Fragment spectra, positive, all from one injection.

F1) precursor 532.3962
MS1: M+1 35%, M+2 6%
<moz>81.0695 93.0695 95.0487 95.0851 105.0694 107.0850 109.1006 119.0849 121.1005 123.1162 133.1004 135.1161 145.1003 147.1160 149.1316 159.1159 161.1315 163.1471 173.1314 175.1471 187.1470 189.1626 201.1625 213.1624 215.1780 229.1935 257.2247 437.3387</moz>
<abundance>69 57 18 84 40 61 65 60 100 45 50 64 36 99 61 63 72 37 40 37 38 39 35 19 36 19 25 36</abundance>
<ann>"C6H9+" "C7H9+" "C6H7O+" "C7H11+" "C8H9+" "C8H11+" "C8H13+" "C9H11+" "C9H13+" "C9H15+" "C10H13+" "C10H15+" "C11H13+" "C11H15+" "C11H17+" "C12H15+" "C12H17+" "C12H19+" "C13H17+" "C13H19+" "C14H19+" "C14H21+" "C15H21+" "C16H21+" "C16H23+" "C17H25+" "C19H29+" "C30H45O2+ (C2H9NO3 lost)"</ann>
Annotation: Likely formula C32H50O5 ([M+NH4]+, ion C32H54NO5+). Elutes at 357 s. Energy setting: 27.

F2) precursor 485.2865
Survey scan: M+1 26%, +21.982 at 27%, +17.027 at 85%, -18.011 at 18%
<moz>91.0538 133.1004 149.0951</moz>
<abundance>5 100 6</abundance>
<ann>"C7H7+" "C10H13+" "C10H13O+"</ann>
Annotation: Level 3: C29H40O6 | [M+H]+ | CCCc1ccc(C2OC(C(O)CO)C3OC(c4ccc(CCC)cc4)OC(CCC)C3O2)cc1 or isomer. Compound class: Benzene and substituted derivatives. Elutes at 359 s. Energy setting: 27.

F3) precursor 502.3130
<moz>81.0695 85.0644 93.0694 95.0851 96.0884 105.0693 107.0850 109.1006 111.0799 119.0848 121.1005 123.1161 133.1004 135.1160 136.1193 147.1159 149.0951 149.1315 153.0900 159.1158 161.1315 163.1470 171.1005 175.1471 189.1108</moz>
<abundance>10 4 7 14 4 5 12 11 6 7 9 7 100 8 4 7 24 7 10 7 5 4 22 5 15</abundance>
<ann>"C6H9+" "C5H9O+" "C7H9+" "C7H11+" "" "C8H9+" "C8H11+" "C8H13+" "C7H11O+" "C9H11+" "C9H13+" "C9H15+" "C10H13+" "C10H15+" "" "C11H15+" "C10H13O+" "C11H17+" "C9H13O2+" "C12H15+" "C12H17+" "C12H19+" "C9H15O3+" "C13H19+" "C9H17O4+"</ann>
Annotation: Ion formula C29H44NO6+; adduct and structure open. Elutes at 360 s. Energy setting: 27.

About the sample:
Source: Helicoverpa armigera
MS platform: Thermo Fusion Tribrid Orbitrap
Study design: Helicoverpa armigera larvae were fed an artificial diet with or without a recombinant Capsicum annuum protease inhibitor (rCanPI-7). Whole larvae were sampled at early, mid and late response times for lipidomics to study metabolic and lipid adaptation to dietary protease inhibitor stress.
Sample metadata: time: late response (48 h); method: positive mode; medium: artificial diet; treatment: artificial diet with rCanPI-7 protease inhibitor; material: whole larvae
Title: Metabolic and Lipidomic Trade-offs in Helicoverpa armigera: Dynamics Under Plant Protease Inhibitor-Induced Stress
